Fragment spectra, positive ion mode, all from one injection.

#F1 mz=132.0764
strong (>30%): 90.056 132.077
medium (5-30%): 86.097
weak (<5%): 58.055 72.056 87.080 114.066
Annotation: Best structure, with high confidence: Creatine, CN(CC(=O)O)C(=N)N (C4H9N3O2, [M+H]+). Class: Carboxylic acids and derivatives. Confidence 0.94. RT = 0.4 min.
Candidates for C4H9N3O2 [M+H]+, with the chance of each: Creatine, CN(CC(=O)O)C(=N)N (0.94); something else (0.06)
Peak assignments: 132.077 precursor; 90.056 C3H8NO2+ (loss of CH2N2)

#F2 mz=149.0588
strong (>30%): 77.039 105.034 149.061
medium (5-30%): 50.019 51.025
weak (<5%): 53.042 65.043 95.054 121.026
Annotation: Ion formula C9H9O2+; adduct and structure open. Confidence 1.00. RT = 0.7 min.
Candidates, with the chance of each: 2-Hydroxyethyl benzoate, O=C(OCCO)c1ccccc1 as [M+H-H2O]+ (0.39); 2-phenyl-1,3-dioxolan-2-ol, OC1(c2ccccc2)OCCO1 as [M+H-H2O]+ (0.06); Vinyl benzoate, C=COC(=O)c1ccccc1 as [M+H]+ (0.06); Cinnamic acid, O=C(O)C=Cc1ccccc1 as [M+H]+ (0.04); something else (0.45)
Peak assignments: 149.061 precursor; 105.034 C7H5O+ (loss of C2H4O); 77.039 C6H5+ (loss of C3H4O2)

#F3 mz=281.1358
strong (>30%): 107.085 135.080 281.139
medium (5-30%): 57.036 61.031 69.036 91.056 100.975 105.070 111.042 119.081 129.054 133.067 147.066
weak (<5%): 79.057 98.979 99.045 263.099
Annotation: Ion formula C15H21O5+; adduct and structure open. Confidence 0.99. RT = 0.7 min.
Peak assignments: 281.139 precursor; 147.066 C6H11O4+; 135.080 C9H11O+; 129.054 C6H9O3+; 107.085 C8H11+; 105.070 C8H9+; 99.045 C5H7O2+

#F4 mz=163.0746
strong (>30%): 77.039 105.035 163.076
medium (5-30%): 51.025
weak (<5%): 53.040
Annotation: Ion formula C10H11O2+; adduct and structure open. Confidence 1.00. RT = 1.0 min.
Candidates, with the chance of each: Allyl benzoate, C=CCOC(=O)c1ccccc1 as [M+H]+ (0.32); Benzoylacetone, CC(=O)CC(=O)c1ccccc1 as [M+H]+ (0.07); cyclopropyl benzoate, O=C(OC1CC1)c1ccccc1 as [M+H]+ (0.04); 3-hydroxypropyl benzoate, O=C(OCCCO)c1ccccc1 as [M+H-H2O]+ (0.03); 2-hydroxypropyl benzoate, CC(O)COC(=O)c1ccccc1 as [M+H-H2O]+ (0.03); something else (0.51)
Peak assignments: 163.076 precursor; 105.035 C7H5O+ (loss of C3H6O); 77.039 C6H5+ (loss of C4H6O2)

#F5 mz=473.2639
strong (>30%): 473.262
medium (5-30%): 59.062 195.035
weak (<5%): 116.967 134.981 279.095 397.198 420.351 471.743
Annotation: Ion formula C22H43NaO7P+; adduct and structure open. This ion alone may not settle the call. Confidence 0.98. RT = 1.2 min.
Peak assignments: 473.262 precursor; 279.095 C9H21NaO6P+; 134.981 CH5NaO4P+

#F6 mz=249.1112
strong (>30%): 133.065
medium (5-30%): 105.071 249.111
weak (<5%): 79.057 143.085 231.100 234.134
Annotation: Ion formula C14H17O4+; adduct and structure open. Confidence 1.00. RT = 1.4 min.
Peak assignments: 249.111 precursor; 133.065 C9H9O+; 105.071 C8H9+

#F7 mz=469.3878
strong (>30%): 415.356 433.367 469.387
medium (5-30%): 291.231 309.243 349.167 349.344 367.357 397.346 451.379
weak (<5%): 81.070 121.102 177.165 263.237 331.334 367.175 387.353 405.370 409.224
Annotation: C28H53O5+; most likely C28H52O5 as [M+H]+. No structure assigned. Confidence 0.86. RT = 1.5 min.
Peak assignments: 469.387 precursor; 451.379 C28H51O4+ (loss of H2O); 433.367 C28H49O3+ (loss of 2 H2O); 415.356 C28H47O2+ (loss of 3 H2O); 397.346 C28H45O+ (loss of H8O4); 367.357 C24H47O2+; 309.243 C19H33O3+; 263.237 C18H31O+

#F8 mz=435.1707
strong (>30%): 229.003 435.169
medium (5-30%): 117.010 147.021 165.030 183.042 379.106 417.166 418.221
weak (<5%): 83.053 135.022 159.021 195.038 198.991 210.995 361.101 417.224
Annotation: C19H33O7P2+; most likely C19H32O7P2 as [M+H]+. No structure assigned. Class: Benzene and substituted derivatives. Confidence 0.93. RT = 2.0 min.
Candidates for C19H32O7P2 [M+H]+, with the chance of each: CC(C)(C)c1ccc(OP2OCC(CO)(COP(O)O)CO2)c(C(C)(C)C)c1 (in silico) (0.20); something else (0.80)
Peak assignments: 435.169 precursor; 379.106 C15H25O7P2+ (loss of C4H8); 229.003 C5H11O6P2+; 198.991 C4H9O5P2+; 159.021 C6H8O3P+; 147.021 C5H8O3P+

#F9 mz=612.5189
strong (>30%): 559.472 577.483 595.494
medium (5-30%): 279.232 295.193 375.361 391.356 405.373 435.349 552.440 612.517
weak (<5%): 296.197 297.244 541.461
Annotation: C36H70NO6+; most likely C36H66O6 as [M+NH4]+. No structure assigned. Confidence 0.86. RT = 2.3 min.
Peak assignments: 612.517 precursor; 595.494 C36H67O6+ (loss of NH3); 577.483 C36H65O5+ (loss of H2O + NH3); 559.472 C36H63O4+ (loss of 2 H2O + NH3); 552.440 C33H60O6+•; 405.373 C27H49O2+; 391.356 C26H47O2+; 375.361 C26H47O+; 279.232 C18H31O2+

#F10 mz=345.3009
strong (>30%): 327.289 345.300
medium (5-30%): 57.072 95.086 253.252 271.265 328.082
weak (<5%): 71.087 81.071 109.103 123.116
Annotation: Ion formula C20H41O4+; adduct and structure open. Class: Glycerolipids. Confidence 1.00. RT = 3.2 min.
Peak assignments: 345.300 precursor; 327.289 C20H39O3+ (loss of H2O); 271.265 C17H35O2+ (loss of C3H6O2); 253.252 C17H33O+ (loss of C3H8O3); 95.086 C7H11+

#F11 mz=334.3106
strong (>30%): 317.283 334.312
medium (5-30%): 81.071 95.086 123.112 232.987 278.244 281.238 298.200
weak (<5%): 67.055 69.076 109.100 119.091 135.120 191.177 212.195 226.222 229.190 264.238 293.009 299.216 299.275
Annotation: Ion formula C22H40NO+; adduct and structure open. Confidence 0.93. RT = 3.4 min.
Peak assignments: 334.312 precursor; 317.283 C22H37O+ (loss of NH3); 299.275 C22H35+ (loss of H2O + NH3); 109.100 C8H13+; 95.086 C7H11+; 81.071 C6H9+

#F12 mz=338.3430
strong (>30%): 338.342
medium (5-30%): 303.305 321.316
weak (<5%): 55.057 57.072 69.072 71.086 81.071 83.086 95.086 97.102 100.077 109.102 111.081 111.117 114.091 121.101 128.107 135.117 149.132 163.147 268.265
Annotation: FA 22:1 amide, C22H43NO, [M+H]+ (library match). Compound class: fatty acid amide. RT = 4.6 min.
Peak assignments: 338.342 precursor; 321.316 C22H41O+ (loss of NH3); 303.305 C22H39+ (loss of H2O + NH3); 149.132 C11H17+; 135.117 C10H15+; 128.107 C7H14NO+; 121.101 C9H13+; 114.091 C6H12NO+; 111.117 C8H15+; 111.081 C7H11O+; 109.102 C8H13+; 100.077 C5H10NO+; 97.102 C7H13+; 95.086 C7H11+; 83.086 C6H11+; 81.071 C6H9+; 71.086 C5H11+

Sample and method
Organism or sample type: Homo sapiens
Clinical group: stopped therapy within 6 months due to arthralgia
Time: baseline
Material: serum
Treatment: before aromatase inhibitor therapy
Method: positive mode
Data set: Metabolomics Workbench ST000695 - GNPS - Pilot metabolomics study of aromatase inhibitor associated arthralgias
